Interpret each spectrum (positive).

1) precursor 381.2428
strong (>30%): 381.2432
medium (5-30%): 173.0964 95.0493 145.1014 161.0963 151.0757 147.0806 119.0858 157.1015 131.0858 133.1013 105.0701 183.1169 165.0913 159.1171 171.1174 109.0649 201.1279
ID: Ion formula C25H33O3+; adduct and structure open. (p = 0.96). Elutes at 7.5 min.
Annotated peaks: m/z 381.2432 C25H33O3+ precursor | m/z 201.1279 C14H17O+ (C11H16O2 lost) | m/z 183.1169 C14H15+ (C11H18O3 lost) | m/z 173.0964 C12H13O+ | m/z 171.1174 C13H15+ | m/z 165.0913 C10H13O2+ | m/z 161.0963 C11H13O+ | m/z 159.1171 C12H15+ | m/z 157.1015 C12H13+ | m/z 151.0757 C9H11O2+ | m/z 147.0806 C10H11O+ | m/z 145.1014 C11H13+ | m/z 133.1013 C10H13+ | m/z 131.0858 C10H11+ | m/z 119.0858 C9H11+ | m/z 109.0649 C7H9O+ | m/z 105.0701 C8H9+ | m/z 95.0493 C6H7O+

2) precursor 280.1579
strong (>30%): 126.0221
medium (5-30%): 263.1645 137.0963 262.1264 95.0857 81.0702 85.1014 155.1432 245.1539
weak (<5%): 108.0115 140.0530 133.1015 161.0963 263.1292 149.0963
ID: Tentative: Tau-C10:0 (C12H25NO4S, [M+H]+), CCCCCCCCCC(=O)NCCS(=O)(=O)O, or a close isomer. Elutes at 7.6 min.
Annotated peaks: m/z 155.1432 C10H19O+ (C2H7NO3S lost) | m/z 126.0221 C2H8NO3S+ (C10H18O lost) | m/z 108.0115 C2H6NO2S+ (C10H20O2 lost) | m/z 95.0857 C7H11+ (C5H15NO4S lost) | m/z 85.1014 C6H13+ (C6H13NO4S lost) | m/z 81.0702 C6H9+ (C6H17NO4S lost)

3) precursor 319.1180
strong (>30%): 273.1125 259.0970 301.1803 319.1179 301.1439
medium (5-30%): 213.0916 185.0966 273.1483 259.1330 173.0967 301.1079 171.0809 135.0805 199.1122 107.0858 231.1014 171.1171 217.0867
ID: Ion formula C17H19O6+; adduct and structure open. (p = 0.99). Elutes at 7.9 min.
Annotated peaks: m/z 319.1179 C17H19O6+ precursor | m/z 301.1079 C17H17O5+ (H2O lost) | m/z 273.1125 C16H17O4+ (CH2O2 lost) | m/z 259.0970 C15H15O4+ (C2H4O2 lost) | m/z 231.1014 C14H15O3+ (C3H4O3 lost) | m/z 217.0867 C13H13O3+ (C4H6O3 lost) | m/z 213.0916 C14H13O2+ (C3H6O4 lost) | m/z 199.1122 C14H15O+ (C3H4O5 lost) | m/z 185.0966 C13H13O+ (C4H6O5 lost) | m/z 173.0967 C12H13O+ (C5H6O5 lost) | m/z 171.1171 C13H15+ (C4H4O6 lost) | m/z 171.0809 C12H11O+ (C5H8O5 lost) | m/z 135.0805 C9H11O+ (C8H8O5 lost) | m/z 107.0858 C8H11+

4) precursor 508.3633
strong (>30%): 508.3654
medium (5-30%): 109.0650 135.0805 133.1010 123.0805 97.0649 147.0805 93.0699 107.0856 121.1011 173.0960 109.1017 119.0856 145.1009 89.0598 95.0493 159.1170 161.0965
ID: Ion formula probably C29H50NO6+. (p = 0.81). Elutes at 8.0 min.
Annotated peaks: m/z 508.3654 C29H50NO6+ precursor | m/z 173.0960 C12H13O+ | m/z 161.0965 C11H13O+ | m/z 159.1170 C12H15+ | m/z 147.0805 C10H11O+ | m/z 145.1009 C11H13+ | m/z 135.0805 C9H11O+ | m/z 133.1010 C10H13+ | m/z 123.0805 C8H11O+ | m/z 121.1011 C9H13+ | m/z 119.0856 C9H11+ | m/z 109.1017 C8H13+ | m/z 109.0650 C7H9O+ | m/z 107.0856 C8H11+ | m/z 97.0649 C6H9O+ | m/z 95.0493 C6H7O+ | m/z 93.0699 C7H9+

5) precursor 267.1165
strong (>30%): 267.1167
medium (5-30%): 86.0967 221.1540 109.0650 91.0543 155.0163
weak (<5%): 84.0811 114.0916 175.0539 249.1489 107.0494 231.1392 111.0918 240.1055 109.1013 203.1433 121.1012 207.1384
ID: Likely formula C13H18N2O2S ([M+H]+, ion C13H19N2O2S+). Likely class: Benzene and substituted derivatives. (p = 0.94). Elutes at 8.1 min.
Structure candidates for C13H18N2O2S [M+H]+, most likely first: 0.13 Cc1ccc(S(=O)(=O)N=CN2CCCCC2)cc1 | 0.87 other
Annotated peaks: m/z 267.1167 C13H19N2O2S+ precursor | m/z 240.1055 C12H18NO2S+ (HCN lost) | m/z 207.1384 C13H19O2+ (N2S lost) | m/z 175.0539 C6H11N2O2S+ (C7H8 lost) | m/z 155.0163 C7H7O2S+ (C6H12N2 lost) | m/z 121.1012 C9H13+ (C4H6N2O2S lost) | m/z 114.0916 C6H12NO+ (C7H7NOS lost) | m/z 111.0918 C6H11N2+ (C7H8O2S lost) | m/z 109.1013 C8H13+ (C5H6N2O2S lost) | m/z 109.0650 C7H9O+ (C6H10N2OS lost) | m/z 107.0494 C7H7O+ (C6H12N2OS lost) | m/z 91.0543 C7H7+ (C6H12N2O2S lost) | m/z 86.0967 C5H12N+ (C8H7NO2S lost) | m/z 84.0811 C5H10N+ (C8H9NO2S lost)

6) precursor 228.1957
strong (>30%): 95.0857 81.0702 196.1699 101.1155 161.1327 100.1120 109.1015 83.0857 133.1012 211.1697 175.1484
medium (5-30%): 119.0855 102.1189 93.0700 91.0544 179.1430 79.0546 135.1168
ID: No annotation. Elutes at 8.4 min.

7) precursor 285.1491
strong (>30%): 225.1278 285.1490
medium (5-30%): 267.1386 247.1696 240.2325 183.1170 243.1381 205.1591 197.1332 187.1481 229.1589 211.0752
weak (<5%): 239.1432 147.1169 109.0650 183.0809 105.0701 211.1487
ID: Ion formula C18H21O3+; adduct and structure open. (p = 1.00). Elutes at 8.5 min.
Annotated peaks: m/z 285.1490 C18H21O3+ precursor | m/z 267.1386 C18H19O2+ (H2O lost) | m/z 243.1381 C16H19O2+ (C2H2O lost) | m/z 239.1432 C17H19O+ (CH2O2 lost) | m/z 229.1589 C16H21O+ (C2O2 lost) | m/z 225.1278 C16H17O+ (C2H4O2 lost) | m/z 211.0752 C14H11O2+ (C4H10O lost) | m/z 197.1332 C15H17+ (C3H4O3 lost) | m/z 187.1481 C14H19+ (C4H2O3 lost) | m/z 183.1170 C14H15+ (C4H6O3 lost) | m/z 147.1169 C11H15+ (C7H6O3 lost) | m/z 109.0650 C7H9O+ (C11H12O2 lost)

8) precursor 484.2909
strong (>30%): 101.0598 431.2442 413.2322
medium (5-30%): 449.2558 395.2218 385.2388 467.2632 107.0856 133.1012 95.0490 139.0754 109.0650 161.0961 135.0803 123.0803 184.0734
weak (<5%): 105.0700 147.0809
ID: Likely formula C25H38O8 ([M+NH4]+, ion C25H42NO8+). (p = 0.93). Elutes at 8.7 min.
Annotated peaks: m/z 467.2632 C25H39O8+ (NH3 lost) | m/z 431.2442 C25H35O6+ (2 H2O + NH3 lost) | m/z 413.2322 C25H33O5+ (H9NO3 lost) | m/z 395.2218 C25H31O4+ (H11NO4 lost) | m/z 385.2388 C24H33O4+ (CH9NO4 lost) | m/z 161.0961 C11H13O+ | m/z 147.0809 C10H11O+ | m/z 139.0754 C8H11O2+ | m/z 135.0803 C9H11O+ | m/z 133.1012 C10H13+ | m/z 123.0803 C8H11O+ | m/z 109.0650 C7H9O+ | m/z 107.0856 C8H11+ | m/z 105.0700 C8H9+ | m/z 101.0598 C5H9O2+ | m/z 95.0490 C6H7O+

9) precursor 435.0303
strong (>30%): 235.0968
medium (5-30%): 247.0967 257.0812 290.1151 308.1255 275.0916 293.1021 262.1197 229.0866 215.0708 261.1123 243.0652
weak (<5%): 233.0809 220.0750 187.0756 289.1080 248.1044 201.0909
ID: Unknown. Elutes at 8.7 min.

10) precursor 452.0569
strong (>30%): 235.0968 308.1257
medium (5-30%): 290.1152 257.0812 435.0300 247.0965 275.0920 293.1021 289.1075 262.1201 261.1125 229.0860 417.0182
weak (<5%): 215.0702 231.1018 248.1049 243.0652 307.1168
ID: No annotation. Elutes at 8.7 min.

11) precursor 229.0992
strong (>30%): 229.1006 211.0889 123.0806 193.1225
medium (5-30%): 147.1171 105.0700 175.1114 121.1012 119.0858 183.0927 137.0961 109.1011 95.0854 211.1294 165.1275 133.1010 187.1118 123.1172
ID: Ion formula C12H18ClO2+; adduct and structure open. (p = 0.92). Elutes at 8.7 min.
Annotated peaks: m/z 229.1006 C12H18ClO2+ precursor | m/z 211.0889 C12H16ClO+ (H2O lost) | m/z 193.1225 C12H17O2+ (HCl lost) | m/z 175.1114 C12H15O+ (H3ClO lost) | m/z 165.1275 C11H17O+ (CHClO lost) | m/z 147.1171 C11H15+ (CH3ClO2 lost) | m/z 137.0961 C9H13O+ (C3H5ClO lost) | m/z 133.1010 C10H13+ (C2H5ClO2 lost) | m/z 123.1172 C9H15+ (C3H3ClO2 lost) | m/z 123.0806 C8H11O+ (C4H7ClO lost) | m/z 121.1012 C9H13+ (C3H5ClO2 lost) | m/z 119.0858 C9H11+ (C3H7ClO2 lost) | m/z 109.1011 C8H13+ (C4H5ClO2 lost) | m/z 105.0700 C8H9+ (C4H9ClO2 lost) | m/z 95.0854 C7H11+ (C5H7ClO2 lost)

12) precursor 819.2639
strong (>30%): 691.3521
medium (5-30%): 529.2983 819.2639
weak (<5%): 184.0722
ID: Not annotated. Elutes at 8.9 min.

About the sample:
Source given for the study: Ocean Environmental Samples
MS platform: Q Exactive
Method: Q Exactive LC-MS
Study: 220420 PlumesBlooms EnvMetabOrbi
Accession: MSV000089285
